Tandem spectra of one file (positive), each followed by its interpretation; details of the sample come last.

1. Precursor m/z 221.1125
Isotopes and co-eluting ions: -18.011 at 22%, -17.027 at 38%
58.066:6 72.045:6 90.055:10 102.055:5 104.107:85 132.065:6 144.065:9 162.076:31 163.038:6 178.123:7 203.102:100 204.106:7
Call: C8H17N2O5+; most likely C8H16N2O5 as [M+H]+. No structure assigned. Estimated probability 0.85. RT = 413 s Energy setting: 30.
Peak assignments: 58.066 C3H8N+ | 72.045 C3H6NO+ | 90.055 C3H8NO2+ | 102.055 C4H8NO2+ | 104.107 C5H14NO+ | 132.065 C5H10NO3+ (C3H7NO2 lost) | 144.065 C6H10NO3+ (C2H7NO2 lost) | 162.076 C6H12NO4+ (C2H5NO lost) | 203.102 C8H15N2O4+ (H2O lost)
Candidates for C8H16N2O5 [M+H]+, with the chance of each: 8% 5-amino-2-(2,3-dihydroxypropylamino)-5-oxopentanoic acid, NC(=O)CCC(NCC(O)CO)C(=O)O | 6% CC(NC(CCC(N)=O)C(=O)O)C(O)O | 86% something else

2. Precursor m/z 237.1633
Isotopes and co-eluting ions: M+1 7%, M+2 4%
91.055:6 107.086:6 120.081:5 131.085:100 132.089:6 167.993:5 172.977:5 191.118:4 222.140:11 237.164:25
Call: Composition C18H21+; not identified further. Estimated probability 0.99. RT = 396 s Energy setting: 30.
Peak assignments: 91.055 C7H7+ | 107.086 C8H11+ | 131.085 C10H11+ | 222.140 C17H18+• | 237.164 precursor
Candidates, with the chance of each: 8% 1,1-bis(3,5-dimethylphenyl)ethanol, Cc1cc(C)cc(C(C)(O)c2cc(C)cc(C)c2)c1 as [M+H-H2O]+ | 5% 4-[1-(3,4-dimethylphenyl)ethenyl]-1,2-dimethylbenzene, C=C(c1ccc(C)c(C)c1)c1ccc(C)c(C)c1 as [M+H]+ | 4% 1-[1-(3,5-dimethylphenyl)ethenyl]-3,5-dimethylbenzene, C=C(c1cc(C)cc(C)c1)c1cc(C)cc(C)c1 as [M+H]+ | 3% 1,1-bis(2,5-dimethylphenyl)ethanol, Cc1ccc(C)c(C(C)(O)c2cc(C)ccc2C)c1 as [M+H-H2O]+ | 80% something else

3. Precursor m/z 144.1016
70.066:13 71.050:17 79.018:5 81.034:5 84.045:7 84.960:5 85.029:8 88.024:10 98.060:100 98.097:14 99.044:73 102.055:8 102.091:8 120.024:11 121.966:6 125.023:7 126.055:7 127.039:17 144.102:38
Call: Composition C7H14NO2+; not identified further. Estimated probability 0.99. RT = 406 s Energy setting: 30.
Peak assignments: 70.066 C4H8N+ (C3H6O2 lost) | 71.050 C4H7O+ (C3H7NO lost) | 79.018 C5H3O+ (C2H11NO lost) | 81.034 C5H5O+ (C2H9NO lost) | 84.045 C4H6NO+ (C3H8O lost) | 85.029 C4H5O2+ (C3H9N lost) | 98.060 C5H8NO+ (C2H6O lost) | 98.097 C6H12N+ (CH2O2 lost) | 99.044 C5H7O2+ (C2H7N lost) | 102.055 C4H8NO2+ (C3H6 lost) | 102.091 C5H12NO+ (C2H2O lost) | 144.102 precursor

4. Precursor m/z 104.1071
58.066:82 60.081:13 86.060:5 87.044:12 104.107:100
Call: Composition C5H14NO+; not identified further. Estimated probability 1.00. RT = 398 s Energy setting: 30.
Peak assignments: 58.066 C3H8N+ (C2H6O lost) | 60.081 C3H10N+ (C2H4O lost) | 104.107 precursor

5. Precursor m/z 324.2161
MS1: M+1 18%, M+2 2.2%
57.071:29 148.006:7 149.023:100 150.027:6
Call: C18H30NO4+; most likely C18H26O4 as [M+NH4]+. No structure assigned. Estimated probability 0.96. RT = 419 s Energy setting: 30.
Peak assignments: 57.071 C4H9+ | 149.023 C8H5O3+

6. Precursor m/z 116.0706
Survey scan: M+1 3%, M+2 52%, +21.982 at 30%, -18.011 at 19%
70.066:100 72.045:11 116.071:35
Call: Composition C5H10NO2+; not identified further. Likely class: Carboxylic acids and derivatives. Estimated probability 1.00. RT = 408 s Energy setting: 30.
Peak assignments: 70.066 C4H8N+ (CH2O2 lost) | 72.045 C3H6NO+ (C2H4O lost) | 116.071 precursor

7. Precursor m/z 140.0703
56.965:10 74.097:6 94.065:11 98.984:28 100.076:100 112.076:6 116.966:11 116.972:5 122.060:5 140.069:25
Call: Composition C7H10NO2+; not identified further. Estimated probability 0.94. RT = 410 s Energy setting: 30.
Peak assignments: 94.065 C6H8N+ (CH2O2 lost) | 112.076 C6H10NO+ (CO lost) | 122.060 C7H8NO+ (H2O lost) | 140.069 precursor

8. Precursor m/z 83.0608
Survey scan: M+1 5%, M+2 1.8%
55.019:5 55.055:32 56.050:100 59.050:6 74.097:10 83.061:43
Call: No annotation. RT = 424 s Energy setting: 30.

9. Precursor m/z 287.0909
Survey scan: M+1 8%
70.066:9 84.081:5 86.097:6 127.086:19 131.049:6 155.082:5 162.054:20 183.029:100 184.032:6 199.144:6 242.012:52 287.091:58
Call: C16H15O5+; most likely C16H14O5 as [M+H]+. No structure assigned. Estimated probability 0.96. RT = 414 s Energy setting: 30.
Peak assignments: 131.049 C9H7O+ | 183.029 C8H7O5+ | 287.091 precursor

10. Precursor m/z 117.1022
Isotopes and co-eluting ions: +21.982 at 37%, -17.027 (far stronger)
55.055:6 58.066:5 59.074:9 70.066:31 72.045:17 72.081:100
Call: Composition C5H13N2O+; not identified further. Estimated probability 1.00. RT = 395 s Energy setting: 30.
Peak assignments: 55.055 C4H7+ (CH6N2O lost) | 58.066 C3H8N+ (C2H5NO lost) | 70.066 C4H8N+ (CH5NO lost) | 72.045 C3H6NO+ (C2H7N lost) | 72.081 C4H10N+ (CH3NO lost)

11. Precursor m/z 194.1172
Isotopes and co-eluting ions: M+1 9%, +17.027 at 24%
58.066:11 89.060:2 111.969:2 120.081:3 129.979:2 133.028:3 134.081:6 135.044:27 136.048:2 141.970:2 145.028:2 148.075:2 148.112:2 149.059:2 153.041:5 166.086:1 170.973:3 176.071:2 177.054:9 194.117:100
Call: Composition C11H16NO2+; not identified further. Estimated probability 0.99. RT = 413 s Energy setting: 30.
Peak assignments: 58.066 C3H8N+ | 120.081 C8H10N+ (C3H6O2 lost) | 135.044 C8H7O2+ (C3H9N lost) | 148.075 C9H10NO+ (C2H6O lost) | 148.112 C10H14N+ (CH2O2 lost) | 149.059 C9H9O2+ (C2H7N lost) | 166.086 C9H12NO2+ (C2H4 lost) | 194.117 precursor

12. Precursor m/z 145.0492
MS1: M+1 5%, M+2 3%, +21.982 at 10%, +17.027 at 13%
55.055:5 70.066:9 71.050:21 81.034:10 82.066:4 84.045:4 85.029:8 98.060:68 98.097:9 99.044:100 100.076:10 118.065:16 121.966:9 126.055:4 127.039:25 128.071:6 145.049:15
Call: Composition C6H9O4+; not identified further. Estimated probability 1.00. RT = 413 s Energy setting: 30.
Peak assignments: 55.055 C4H7+ (C2H2O4 lost) | 71.050 C4H7O+ (C2H2O3 lost) | 81.034 C5H5O+ (CH2O2 + H2O lost) | 85.029 C4H5O2+ (C2H4O2 lost) | 99.044 C5H7O2+ (CH2O2 lost) | 127.039 C6H7O3+ (H2O lost) | 145.049 precursor

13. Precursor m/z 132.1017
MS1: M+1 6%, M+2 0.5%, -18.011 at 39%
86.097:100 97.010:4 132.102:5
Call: C6H14NO2+; most likely C6H13NO2 as [M+H]+. No structure assigned. Estimated probability 0.98. RT = 415 s Energy setting: 30.
Peak assignments: 86.097 C5H12N+ (CH2O2 lost) | 132.102 precursor
Candidates for C6H13NO2 [M+H]+, with the chance of each: 13% Leucine, CC(C)CC(N)C(=O)O | 6% Isoleucine, CCC(C)C(N)C(=O)O | 4% Norleucine, CCCCC(N)C(=O)O | 77% something else

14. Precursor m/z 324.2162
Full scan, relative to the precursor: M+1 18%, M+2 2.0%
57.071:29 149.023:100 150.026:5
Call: C18H30NO4+; most likely C18H26O4 as [M+NH4]+. No structure assigned. Likely class: Benzene and substituted derivatives. Estimated probability 0.96. RT = 395 s Energy setting: 30.
Peak assignments: 57.071 C4H9+ | 149.023 C8H5O3+

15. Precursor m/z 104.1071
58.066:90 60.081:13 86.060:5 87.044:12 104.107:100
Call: Composition C5H14NO+; not identified further. Likely class: Organonitrogen compounds. Estimated probability 1.00. RT = 422 s Energy setting: 30.
Peak assignments: 58.066 C3H8N+ (C2H6O lost) | 60.081 C3H10N+ (C2H4O lost) | 104.107 precursor

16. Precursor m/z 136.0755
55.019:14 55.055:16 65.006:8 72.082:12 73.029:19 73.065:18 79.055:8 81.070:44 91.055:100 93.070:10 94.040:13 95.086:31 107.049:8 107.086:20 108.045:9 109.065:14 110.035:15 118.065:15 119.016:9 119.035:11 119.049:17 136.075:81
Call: Composition C8H10NO+; not identified further. Estimated probability 0.99. RT = 417 s Energy setting: 30.
Peak assignments: 55.019 C3H3O+ (C5H7N lost) | 55.055 C4H7+ (C4H3NO lost) | 79.055 C6H7+ (C2H3NO lost) | 81.070 C6H9+ (C2HNO lost) | 91.055 C7H7+ (CH3NO lost) | 93.070 C7H9+ (HNCO lost) | 107.049 C7H7O+ (CH3N lost) | 108.045 C6H6NO+ (C2H4 lost) | 109.065 C7H9O+ (HCN lost) | 118.065 C8H8N+ (H2O lost) | 119.049 C8H7O+ (NH3 lost) | 136.075 precursor

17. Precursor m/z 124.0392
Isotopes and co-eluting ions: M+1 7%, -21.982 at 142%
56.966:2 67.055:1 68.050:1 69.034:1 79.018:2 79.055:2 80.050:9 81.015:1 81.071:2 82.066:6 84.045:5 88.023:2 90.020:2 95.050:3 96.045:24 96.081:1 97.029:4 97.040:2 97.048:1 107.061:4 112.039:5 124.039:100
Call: Composition C6H6NO2+; not identified further. Estimated probability 1.00. RT = 418 s Energy setting: 30.
Peak assignments: 68.050 C4H6N+ (C2O2 lost) | 69.034 C4H5O+ (C2HNO lost) | 79.018 C5H3O+ (CH3NO lost) | 80.050 C5H6N+ (CO2 lost) | 96.045 C5H6NO+ (CO lost) | 97.029 C5H5O2+ (HCN lost) | 124.039 precursor
Candidates for C6H5NO2 [M+H]+, with the chance of each: 30% nicotinic acid, O=C(O)c1cccnc1 | 70% something else

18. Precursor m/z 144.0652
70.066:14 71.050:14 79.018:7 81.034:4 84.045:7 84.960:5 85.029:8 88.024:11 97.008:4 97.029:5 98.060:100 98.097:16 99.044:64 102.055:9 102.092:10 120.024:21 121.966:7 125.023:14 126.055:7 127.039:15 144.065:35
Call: Composition C6H10NO3+; not identified further. Estimated probability 0.98. RT = 418 s Energy setting: 30.
Peak assignments: 70.066 C4H8N+ (C2H2O3 lost) | 71.050 C4H7O+ (C2H3NO2 lost) | 79.018 C5H3O+ (CH7NO2 lost) | 81.034 C5H5O+ (CH5NO2 lost) | 84.045 C4H6NO+ (C2H4O2 lost) | 85.029 C4H5O2+ (C2H5NO lost) | 97.029 C5H5O2+ (CH5NO lost) | 98.060 C5H8NO+ (CH2O2 lost) | 99.044 C5H7O2+ (CH3NO lost) | 102.055 C4H8NO2+ (C2H2O lost) | 126.055 C6H8NO2+ (H2O lost) | 127.039 C6H7O3+ (NH3 lost) | 144.065 precursor

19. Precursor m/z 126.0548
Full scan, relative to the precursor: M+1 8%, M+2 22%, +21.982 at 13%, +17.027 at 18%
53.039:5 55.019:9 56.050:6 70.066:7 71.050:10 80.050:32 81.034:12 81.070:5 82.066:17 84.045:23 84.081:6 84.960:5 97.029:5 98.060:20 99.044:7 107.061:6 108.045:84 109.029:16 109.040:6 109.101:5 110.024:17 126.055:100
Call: C6H8NO2+; most likely C6H7NO2 as [M+H]+. No structure assigned. Estimated probability 0.89. RT = 418 s Energy setting: 30.
Peak assignments: 53.039 C4H5+ (C2H3NO2 lost) | 55.019 C3H3O+ (C3H5NO lost) | 56.050 C3H6N+ (C3H2O2 lost) | 70.066 C4H8N+ (C2O2 lost) | 71.050 C4H7O+ (C2HNO lost) | 80.050 C5H6N+ (CH2O2 lost) | 81.034 C5H5O+ (CH3NO lost) | 82.066 C5H8N+ (CO2 lost) | 84.045 C4H6NO+ (C2H2O lost) | 97.029 C5H5O2+ (CH3N lost) | 98.060 C5H8NO+ (CO lost) | 99.044 C5H7O2+ (HCN lost) | 108.045 C6H6NO+ (H2O lost) | 109.029 C6H5O2+ (NH3 lost) | 110.024 C5H4NO2+ (CH4 lost) | 126.055 precursor
Candidates for C6H7NO2 [M+H]+, with the chance of each: 13% 4-Aminocatechol, Nc1ccc(O)c(O)c1 | 3% 3-aminobenzene-1,2-diol, Nc1cccc(O)c1O | 3% 4-aminobenzene-1,3-diol, Nc1ccc(O)cc1O | 81% something else

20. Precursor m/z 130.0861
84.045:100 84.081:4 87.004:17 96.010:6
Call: Composition C6H12NO2+; not identified further. Estimated probability 1.00. RT = 398 s Energy setting: 30.
Peak assignments: 84.045 C4H6NO+ (C2H6O lost) | 84.081 C5H10N+ (CH2O2 lost)

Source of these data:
Organism or sample type: Mus musculus
MS platform: Thermo Q Exactive Orbitrap
Run details: time: day 21 after surgery; strain: C57BL/6; material: kidney; treatment: sham surgery; method: positive mode
Project: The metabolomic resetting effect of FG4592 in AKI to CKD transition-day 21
